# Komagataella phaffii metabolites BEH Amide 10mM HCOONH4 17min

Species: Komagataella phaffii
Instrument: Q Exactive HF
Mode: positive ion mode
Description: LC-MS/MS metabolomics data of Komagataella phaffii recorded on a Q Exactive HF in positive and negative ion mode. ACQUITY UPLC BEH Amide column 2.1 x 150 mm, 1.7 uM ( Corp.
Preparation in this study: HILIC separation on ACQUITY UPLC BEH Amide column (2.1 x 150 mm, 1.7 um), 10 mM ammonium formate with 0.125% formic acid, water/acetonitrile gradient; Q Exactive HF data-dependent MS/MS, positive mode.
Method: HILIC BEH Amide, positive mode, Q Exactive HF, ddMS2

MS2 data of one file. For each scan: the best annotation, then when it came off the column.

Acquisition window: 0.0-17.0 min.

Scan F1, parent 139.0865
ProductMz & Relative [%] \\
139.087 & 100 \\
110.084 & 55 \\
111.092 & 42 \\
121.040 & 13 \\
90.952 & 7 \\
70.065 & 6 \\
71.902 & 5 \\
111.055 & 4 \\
The ion is C7H11N2O+. (p = 0.99). It comes off at 7.5 min.
Peaks:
m/z 70.065 C4H8N+
m/z 111.055 C5H7N2O+
m/z 111.092 C6H11N2+
m/z 139.087 C7H11N2O+ precursor

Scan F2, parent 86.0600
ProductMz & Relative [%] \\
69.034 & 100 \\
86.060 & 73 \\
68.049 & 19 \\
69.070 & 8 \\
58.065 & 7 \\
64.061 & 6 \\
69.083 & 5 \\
The ion is C4H8NO+. (p = 1.00). It comes off at 7.6 min.
Peaks:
m/z 58.065 C3H8N+
m/z 68.049 C4H6N+
m/z 69.034 C4H5O+
m/z 86.060 C4H8NO+ precursor

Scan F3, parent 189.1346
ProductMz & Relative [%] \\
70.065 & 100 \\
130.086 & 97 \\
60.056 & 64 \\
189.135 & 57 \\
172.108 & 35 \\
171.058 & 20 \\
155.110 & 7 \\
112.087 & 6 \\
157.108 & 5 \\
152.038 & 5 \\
Level 2: Arginine methyl ester | C7H16N4O2 | [M+H]+ | COC(=O)C(N)CCCNC(=N)N No standard was run, so an isomer is possible. It comes off at 7.9 min.
Peaks:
m/z 70.065 C4H8N+
m/z 112.087 C5H10N3+
m/z 130.086 C6H12NO2+ (*CCCC(N)C(=O)OC)
m/z 157.108 C6H13N4O+
m/z 172.108 C7H14N3O2+
m/z 189.135 C7H17N4O2+ precursor

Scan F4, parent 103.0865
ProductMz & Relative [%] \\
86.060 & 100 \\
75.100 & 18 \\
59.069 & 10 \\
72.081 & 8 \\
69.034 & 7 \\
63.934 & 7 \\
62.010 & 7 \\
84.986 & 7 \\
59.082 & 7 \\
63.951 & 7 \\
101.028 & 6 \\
C4H11N2O+; most likely C4H10N2O as [M+H]+. No structure assigned. (p = 0.94). It comes off at 7.4 min.
Peaks:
m/z 86.060 C4H8NO+
Chance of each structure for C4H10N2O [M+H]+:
Gabamide, NCCCC(N)=O, p=0.46
N-(2-Aminoethyl)acetamide, CC(=O)NCCN, p=0.14
butanehydrazide, CCCC(=O)NN, p=0.06
not listed, p=0.34

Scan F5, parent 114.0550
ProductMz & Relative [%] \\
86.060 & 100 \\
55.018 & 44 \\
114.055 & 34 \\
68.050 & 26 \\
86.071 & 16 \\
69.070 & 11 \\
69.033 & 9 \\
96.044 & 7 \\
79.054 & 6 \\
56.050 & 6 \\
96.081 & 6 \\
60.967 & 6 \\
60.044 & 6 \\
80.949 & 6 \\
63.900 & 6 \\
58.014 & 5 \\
The ion is C5H8NO2+. (p = 1.00). It comes off at 7.6 min.
Peaks:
m/z 55.018 C3H3O+
m/z 56.050 C3H6N+
m/z 60.044 C2H6NO+
m/z 68.050 C4H6N+
m/z 69.033 C4H5O+
m/z 86.060 C4H8NO+
m/z 96.044 C5H6NO+
m/z 114.055 C5H8NO2+ precursor

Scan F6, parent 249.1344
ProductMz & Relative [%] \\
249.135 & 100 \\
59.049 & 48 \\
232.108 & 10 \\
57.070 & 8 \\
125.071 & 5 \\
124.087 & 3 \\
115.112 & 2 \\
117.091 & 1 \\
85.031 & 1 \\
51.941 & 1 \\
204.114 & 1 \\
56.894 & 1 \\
Formula only (level 4): C12H16N4O2, [M+H]+. It comes off at 7.8 min.
Peaks:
m/z 57.070 C4H9+
m/z 59.049 C3H7O+
m/z 124.087 C6H10N3+
m/z 125.071 C6H9N2O+
m/z 232.108 C12H14N3O2+
m/z 249.135 C12H17N4O2+ precursor

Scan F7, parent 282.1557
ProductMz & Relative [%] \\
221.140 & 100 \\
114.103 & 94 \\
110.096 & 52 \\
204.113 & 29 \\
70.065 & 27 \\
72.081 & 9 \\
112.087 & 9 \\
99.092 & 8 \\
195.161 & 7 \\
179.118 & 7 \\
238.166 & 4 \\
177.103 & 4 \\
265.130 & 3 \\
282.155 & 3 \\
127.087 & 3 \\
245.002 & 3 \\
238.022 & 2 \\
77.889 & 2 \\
The ion is C12H20N5O3+. (p = 0.99). It comes off at 8.0 min.
Peaks:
m/z 70.065 C4H8N+
m/z 72.081 C4H10N+
m/z 99.092 C5H11N2+
m/z 110.096 C7H12N+
m/z 112.087 C5H10N3+
m/z 114.103 C5H12N3+
m/z 179.118 C10H15N2O+
m/z 195.161 C10H19N4+
m/z 204.113 C11H14N3O+
m/z 238.166 C11H20N5O+
m/z 282.155 C12H20N5O3+ precursor
Chance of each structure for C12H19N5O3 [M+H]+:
N=C(N)NCCCCNC(=O)C1=NC(C(=O)O)CC=C1 (in silico), p=0.13
not listed, p=0.87

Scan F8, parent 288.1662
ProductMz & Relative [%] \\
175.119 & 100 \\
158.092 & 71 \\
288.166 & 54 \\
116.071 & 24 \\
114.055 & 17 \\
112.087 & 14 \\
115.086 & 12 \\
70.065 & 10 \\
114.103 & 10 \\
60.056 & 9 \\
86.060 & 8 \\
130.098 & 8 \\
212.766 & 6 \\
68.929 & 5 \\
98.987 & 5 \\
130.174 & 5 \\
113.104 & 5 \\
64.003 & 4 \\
C11H22N5O4+; most likely C11H21N5O4 as [M+H]+. No structure assigned. Class: Carboxylic acids and derivatives. (p = 0.97). It comes off at 7.9 min.
Peaks:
m/z 70.065 C4H8N+
m/z 86.060 C4H8NO+
m/z 112.087 C5H10N3+
m/z 114.055 C5H8NO2+
m/z 114.103 C5H12N3+
m/z 115.086 C5H11N2O+
m/z 116.071 C5H10NO2+
m/z 130.098 C5H12N3O+
m/z 158.092 C6H12N3O2+
m/z 175.119 C6H15N4O2+
m/z 288.166 C11H22N5O4+ precursor

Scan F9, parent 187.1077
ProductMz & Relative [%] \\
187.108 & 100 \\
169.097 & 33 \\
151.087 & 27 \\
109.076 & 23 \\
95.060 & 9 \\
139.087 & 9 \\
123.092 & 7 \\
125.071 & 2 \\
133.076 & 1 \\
C8H15N2O3+; most likely C8H14N2O3 as [M+H]+. No structure assigned. Class: Azoles. (p = 0.92). It comes off at 7.5 min.
Peaks:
m/z 95.060 C5H7N2+
m/z 109.076 C6H9N2+
m/z 123.092 C7H11N2+
m/z 125.071 C6H9N2O+
m/z 139.087 C7H11N2O+
m/z 151.087 C8H11N2O+
m/z 169.097 C8H13N2O2+
m/z 187.108 C8H15N2O3+ precursor

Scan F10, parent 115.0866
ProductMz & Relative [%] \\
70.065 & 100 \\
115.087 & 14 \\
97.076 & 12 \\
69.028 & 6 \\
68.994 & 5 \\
The ion is C5H11N2O+. Class: Carboxylic acids and derivatives. (p = 1.00). It comes off at 7.1 min.
Peaks:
m/z 70.065 C4H8N+
m/z 97.076 C5H9N2+
m/z 115.087 C5H11N2O+ precursor
Chance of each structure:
Ornithine, NCCCC(N)C(=O)O as [M+H-H2O]+, p=0.30
prolinamide, NC(=O)C1CCCN1 as [M+H]+, p=0.04
3-aminopiperidin-2-one, NC1CCCNC1=O as [M+H]+, p=0.03
not listed, p=0.63

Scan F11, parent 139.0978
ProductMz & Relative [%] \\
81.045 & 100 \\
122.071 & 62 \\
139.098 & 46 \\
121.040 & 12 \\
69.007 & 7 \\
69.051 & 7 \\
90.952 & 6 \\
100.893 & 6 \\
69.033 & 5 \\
The ion is C6H11N4+. Class: Diazines. (p = 1.00). It comes off at 7.8 min.
Peaks:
m/z 81.045 C4H5N2+
m/z 122.071 C6H8N3+
m/z 139.098 C6H11N4+ precursor

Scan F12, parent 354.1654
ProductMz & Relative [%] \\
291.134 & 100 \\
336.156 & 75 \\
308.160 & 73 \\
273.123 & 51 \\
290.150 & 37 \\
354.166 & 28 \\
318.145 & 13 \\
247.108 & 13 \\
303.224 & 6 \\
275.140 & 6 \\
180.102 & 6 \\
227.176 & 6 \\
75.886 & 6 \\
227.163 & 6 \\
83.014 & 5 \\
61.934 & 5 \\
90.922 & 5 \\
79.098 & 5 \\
C16H24N3O6+; most likely C16H23N3O6 as [M+H]+. No structure assigned. Class: Carboxylic acids and derivatives. (p = 0.94). It comes off at 7.8 min.
Peaks:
m/z 180.102 C10H14NO2+
m/z 247.108 C13H15N2O3+
m/z 273.123 C15H17N2O3+
m/z 290.150 C15H20N3O3+
m/z 291.134 C15H19N2O4+
m/z 308.160 C15H22N3O4+
m/z 318.145 C16H20N3O4+
m/z 336.156 C16H22N3O5+
m/z 354.166 C16H24N3O6+ precursor

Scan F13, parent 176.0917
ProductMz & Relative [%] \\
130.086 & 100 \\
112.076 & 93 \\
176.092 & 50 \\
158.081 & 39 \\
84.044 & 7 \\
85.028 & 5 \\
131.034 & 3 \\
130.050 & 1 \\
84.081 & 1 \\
Level 2: C7H13NO4 | [M+H]+ | CCNC(CCC(=O)O)C(=O)O. It comes off at 7.9 min.
Peaks:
m/z 84.044 C4H6NO+
m/z 84.081 C5H10N+
m/z 85.028 C4H5O2+
m/z 112.076 C6H10NO+
m/z 130.050 C5H8NO3+
m/z 130.086 C6H12NO2+
m/z 131.034 C5H7O4+
m/z 158.081 C7H12NO3+
m/z 176.092 C7H14NO4+ precursor

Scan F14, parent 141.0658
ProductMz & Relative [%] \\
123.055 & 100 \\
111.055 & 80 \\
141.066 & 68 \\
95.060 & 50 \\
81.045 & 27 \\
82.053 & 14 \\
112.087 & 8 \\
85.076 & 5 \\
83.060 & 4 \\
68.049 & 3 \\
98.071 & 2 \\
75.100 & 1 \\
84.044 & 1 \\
The ion is C6H9N2O2+. (p = 1.00). It comes off at 7.5 min.
Peaks:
m/z 81.045 C4H5N2+
m/z 83.060 C4H7N2+
m/z 85.076 C4H9N2+
m/z 95.060 C5H7N2+
m/z 111.055 C5H7N2O+
m/z 123.055 C6H7N2O+
m/z 141.066 C6H9N2O2+ precursor

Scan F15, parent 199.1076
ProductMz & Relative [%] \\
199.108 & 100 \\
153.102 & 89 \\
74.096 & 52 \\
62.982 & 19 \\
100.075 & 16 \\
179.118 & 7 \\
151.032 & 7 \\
C9H15N2O3+; most likely C9H14N2O3 as [M+H]+. No structure assigned. (p = 0.80). It comes off at 7.5 min.
Peaks:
m/z 74.096 C4H12N+
m/z 100.075 C5H10NO+
m/z 153.102 C8H13N2O+
m/z 199.108 C9H15N2O3+ precursor

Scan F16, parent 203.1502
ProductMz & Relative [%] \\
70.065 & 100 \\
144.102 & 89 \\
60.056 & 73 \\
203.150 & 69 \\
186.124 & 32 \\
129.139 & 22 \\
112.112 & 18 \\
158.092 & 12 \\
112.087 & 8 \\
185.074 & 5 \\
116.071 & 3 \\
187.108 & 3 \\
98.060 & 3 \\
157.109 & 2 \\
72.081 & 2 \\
C8H19N4O2+; most likely C8H18N4O2 as [M+H]+. No structure assigned. (p = 0.85). It comes off at 7.3 min.
Peaks:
m/z 70.065 C4H8N+
m/z 112.087 C5H10N3+
m/z 112.112 C7H14N+
m/z 129.139 C7H17N2+
m/z 144.102 C7H14NO2+
m/z 158.092 C6H12N3O2+
m/z 186.124 C8H16N3O2+
m/z 203.150 C8H19N4O2+ precursor
Chance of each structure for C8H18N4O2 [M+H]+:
Arginine ethyl ester, CCOC(=O)C(N)CCCNC(=N)N, p=0.26
not listed, p=0.74

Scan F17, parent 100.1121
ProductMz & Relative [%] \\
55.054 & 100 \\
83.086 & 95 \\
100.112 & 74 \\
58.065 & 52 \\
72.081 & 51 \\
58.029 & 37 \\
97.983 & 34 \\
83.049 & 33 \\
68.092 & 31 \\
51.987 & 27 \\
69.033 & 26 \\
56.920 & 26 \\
The ion is C6H14N+. Another ion of the same compound would help confirm this. (p = 0.98). It comes off at 8.1 min.
Peaks:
m/z 55.054 C4H7+
m/z 58.065 C3H8N+
m/z 72.081 C4H10N+
m/z 83.086 C6H11+
m/z 100.112 C6H14N+ precursor

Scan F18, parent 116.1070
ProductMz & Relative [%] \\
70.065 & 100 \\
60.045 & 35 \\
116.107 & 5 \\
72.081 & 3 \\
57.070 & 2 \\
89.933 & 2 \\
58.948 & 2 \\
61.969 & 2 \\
The ion is C6H14NO+. (p = 1.00). It comes off at 8.0 min.
Peaks:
m/z 60.045 C2H6NO+
m/z 70.065 C4H8N+
m/z 116.107 C6H14NO+ precursor

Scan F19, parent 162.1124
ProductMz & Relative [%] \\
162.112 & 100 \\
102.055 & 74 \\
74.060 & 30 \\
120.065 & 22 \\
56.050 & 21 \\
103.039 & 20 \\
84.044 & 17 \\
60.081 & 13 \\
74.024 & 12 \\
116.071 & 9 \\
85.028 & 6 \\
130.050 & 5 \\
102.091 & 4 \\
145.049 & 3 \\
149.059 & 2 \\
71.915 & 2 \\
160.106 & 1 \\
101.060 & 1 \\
The ion is C7H16NO3+. (p = 1.00). It comes off at 7.6 min.
Peaks:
m/z 56.050 C3H6N+
m/z 60.081 C3H10N+
m/z 74.024 C2H4NO2+
m/z 74.060 C3H8NO+
m/z 84.044 C4H6NO+
m/z 85.028 C4H5O2+
m/z 102.055 C4H8NO2+
m/z 102.091 C5H12NO+
m/z 103.039 C4H7O3+
m/z 116.071 C5H10NO2+
m/z 120.065 C4H10NO3+
m/z 162.112 C7H16NO3+ precursor

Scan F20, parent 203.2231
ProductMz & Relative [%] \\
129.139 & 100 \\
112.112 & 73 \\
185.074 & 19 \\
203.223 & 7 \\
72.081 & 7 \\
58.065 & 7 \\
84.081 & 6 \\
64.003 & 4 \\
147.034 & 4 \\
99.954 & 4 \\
[M+H]+, C10H26N4, NCCCNCCCCNCCCN, Spermine [level 2] No standard was run, so an isomer is possible. Belongs to Organonitrogen compounds. It comes off at 7.2 min.
Peaks:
m/z 58.065 C3H8N+
m/z 72.081 C4H10N+
m/z 84.081 C5H10N+
m/z 129.139 C7H17N2+ (*CCCCNCCCN)
m/z 203.223 C10H27N4+ precursor

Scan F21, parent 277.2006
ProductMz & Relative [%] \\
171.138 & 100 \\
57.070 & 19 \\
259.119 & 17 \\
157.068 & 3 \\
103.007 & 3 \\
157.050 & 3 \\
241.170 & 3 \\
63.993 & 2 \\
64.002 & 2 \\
C14H29O5+; most likely C14H28O5 as [M+H]+. No structure assigned. Class: Fatty Acyls. (p = 0.98). It comes off at 7.1 min.
Peaks:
m/z 57.070 C4H9+
m/z 171.138 C10H19O2+
Chance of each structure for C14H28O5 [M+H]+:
2-[2-(2-hydroxyethoxy)ethoxy]ethyl octanoate, CCCCCCCC(=O)OCCOCCOCCO, p=0.13
2-[2-(2-hydroxyethoxy)ethoxy]ethyl 2-ethylhexanoate, CCCCC(CC)C(=O)OCCOCCOCCO, p=0.10
2-[2-(2-hydroxyethoxy)ethoxy]ethyl 2-propylpentanoate, CCCC(CCC)C(=O)OCCOCCOCCO, p=0.06
not listed, p=0.71

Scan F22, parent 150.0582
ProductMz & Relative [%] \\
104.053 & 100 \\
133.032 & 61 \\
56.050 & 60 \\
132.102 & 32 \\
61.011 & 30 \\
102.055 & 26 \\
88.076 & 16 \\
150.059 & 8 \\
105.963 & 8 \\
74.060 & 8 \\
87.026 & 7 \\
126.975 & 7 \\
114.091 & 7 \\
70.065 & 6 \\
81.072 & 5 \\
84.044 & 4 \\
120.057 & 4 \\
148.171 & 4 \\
[M+H]+, C5H11NO2S, C(=O)(O)C(N)CCSC, Methionine [level 2]. (Organic acids and derivatives > Carboxylic acids and derivatives). It comes off at 7.3 min.
Peaks:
m/z 56.050 C3H6N+
m/z 61.011 C2H5S+
m/z 74.060 C3H8NO+
m/z 84.044 C4H6NO+
m/z 87.026 C4H7S+
m/z 102.055 C4H8NO2+
m/z 104.053 C4H10NS+
m/z 133.032 C5H9O2S+
m/z 150.059 C5H12NO2S+ precursor

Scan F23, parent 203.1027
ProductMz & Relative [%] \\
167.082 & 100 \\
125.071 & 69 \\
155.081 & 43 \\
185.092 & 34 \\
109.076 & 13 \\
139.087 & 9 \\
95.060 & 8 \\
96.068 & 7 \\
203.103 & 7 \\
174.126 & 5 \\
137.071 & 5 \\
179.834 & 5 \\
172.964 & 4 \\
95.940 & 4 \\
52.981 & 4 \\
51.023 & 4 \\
C8H15N2O4+; most likely C8H14N2O4 as [M+H]+. No structure assigned. Class: Azoles. (p = 0.99). It comes off at 7.8 min.
Peaks:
m/z 95.060 C5H7N2+
m/z 109.076 C6H9N2+
m/z 125.071 C6H9N2O+
m/z 137.071 C7H9N2O+
m/z 139.087 C7H11N2O+
m/z 155.081 C7H11N2O2+
m/z 167.082 C8H11N2O2+
m/z 185.092 C8H13N2O3+
m/z 203.103 C8H15N2O4+ precursor
Chance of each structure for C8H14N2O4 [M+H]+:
Cc1ncc(C(O)C(O)C(O)CO)[nH]1 (in silico), p=0.12
Cn1cnc(C(O)C(O)C(O)CO)c1 (in silico), p=0.03
not listed, p=0.85

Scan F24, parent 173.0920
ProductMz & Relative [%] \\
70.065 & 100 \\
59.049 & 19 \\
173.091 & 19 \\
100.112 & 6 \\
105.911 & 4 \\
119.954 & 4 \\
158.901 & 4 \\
C7H13N2O3+; most likely C7H12N2O3 as [M+H]+. No structure assigned. Class: Carboxylic acids and derivatives. (p = 0.98). It comes off at 8.2 min.
Peaks:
m/z 59.049 C3H7O+
m/z 70.065 C4H8N+
m/z 173.091 C7H13N2O3+ precursor
Chance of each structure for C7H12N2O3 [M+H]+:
Glycyl-L-proline, NCC(=O)N1CCCC1C(=O)O, p=0.35
H-pro-gly-oh, O=C(O)CNC(=O)C1CCCN1, p=0.03
not listed, p=0.62

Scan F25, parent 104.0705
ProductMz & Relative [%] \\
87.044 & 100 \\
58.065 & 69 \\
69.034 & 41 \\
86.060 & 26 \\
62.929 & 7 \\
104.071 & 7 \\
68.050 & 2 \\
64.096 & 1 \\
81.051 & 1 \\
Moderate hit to gamma-Aminobutyric acid, NCCCC(=O)O; C4H9NO2 as [M+H]+. The formula is firmer than the structure. The isomer 3-aminoisobutanoic acid (CC(CN)C(=O)O) fits about as well. Belongs to Organic acids and derivatives / Carboxylic acids and derivatives. It comes off at 7.6 min.
Peaks:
m/z 58.065 C3H8N+
m/z 68.050 C4H6N+
m/z 69.034 C4H5O+
m/z 86.060 C4H8NO+
m/z 87.044 C4H7O2+
m/z 104.071 C4H10NO2+ precursor

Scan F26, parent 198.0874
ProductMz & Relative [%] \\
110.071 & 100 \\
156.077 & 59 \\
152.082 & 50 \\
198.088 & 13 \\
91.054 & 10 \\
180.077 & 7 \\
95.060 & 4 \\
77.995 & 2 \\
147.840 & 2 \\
C8H11N3O3, seen as [M+H]+. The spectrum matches N-Acetylhistidine, CC(=O)NC(Cc1cnc[nH]1)C(=O)O (MSI level 2). A positional isomer or stereoisomer could give the same spectrum. Compound class: Organic acids and derivatives > Carboxylic acids and derivatives. It comes off at 8.0 min.
Peaks:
m/z 95.060 C5H7N2+
m/z 110.071 C5H8N3+ histidine immonium
m/z 152.082 C7H10N3O+
m/z 156.077 C6H10N3O2+
m/z 180.077 C8H10N3O2+
m/z 198.088 C8H12N3O3+ precursor

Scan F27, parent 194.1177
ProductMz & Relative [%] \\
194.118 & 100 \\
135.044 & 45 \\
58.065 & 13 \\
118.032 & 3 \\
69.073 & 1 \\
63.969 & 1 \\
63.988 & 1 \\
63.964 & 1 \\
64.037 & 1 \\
C11H16NO2+; most likely C11H15NO2 as [M+H]+. No structure assigned. (p = 0.94). It comes off at 7.1 min.
Peaks:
m/z 58.065 C3H8N+
m/z 135.044 C8H7O2+
m/z 194.118 C11H16NO2+ precursor
Chance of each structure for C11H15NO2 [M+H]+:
1,3-Benzodioxolylbutanamine, CCC(N)Cc1ccc2c(c1)OCO2, p=0.10
3-[[ethyl(methyl)amino]methyl]benzoic acid, CCN(C)Cc1cccc(C(=O)O)c1, p=0.04
CNC(C)Cc1cccc(C(=O)O)c1 (in silico), p=0.04
not listed, p=0.82

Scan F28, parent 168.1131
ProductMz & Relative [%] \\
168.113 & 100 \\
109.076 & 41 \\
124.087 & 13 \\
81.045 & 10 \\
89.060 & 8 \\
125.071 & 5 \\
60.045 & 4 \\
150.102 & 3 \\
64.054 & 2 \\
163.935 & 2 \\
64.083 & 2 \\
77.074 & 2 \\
C8H14N3O+; most likely C8H13N3O as [M+H]+. No structure assigned. (p = 0.94). It comes off at 7.5 min.
Peaks:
m/z 60.045 C2H6NO+
m/z 81.045 C4H5N2+
m/z 109.076 C6H9N2+
m/z 124.087 C6H10N3+
m/z 125.071 C6H9N2O+
m/z 150.102 C8H12N3+
m/z 168.113 C8H14N3O+ precursor
Chance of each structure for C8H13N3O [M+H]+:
N-[2-(methylamino)ethyl]-N-(1H-pyrrol-3-yl)formamide, CNCCN(C=O)c1cc[nH]c1, p=0.12
2-amino-3-(5-methylpyrimidin-2-yl)propan-1-ol, Cc1cnc(CC(N)CO)nc1, p=0.05
not listed, p=0.83
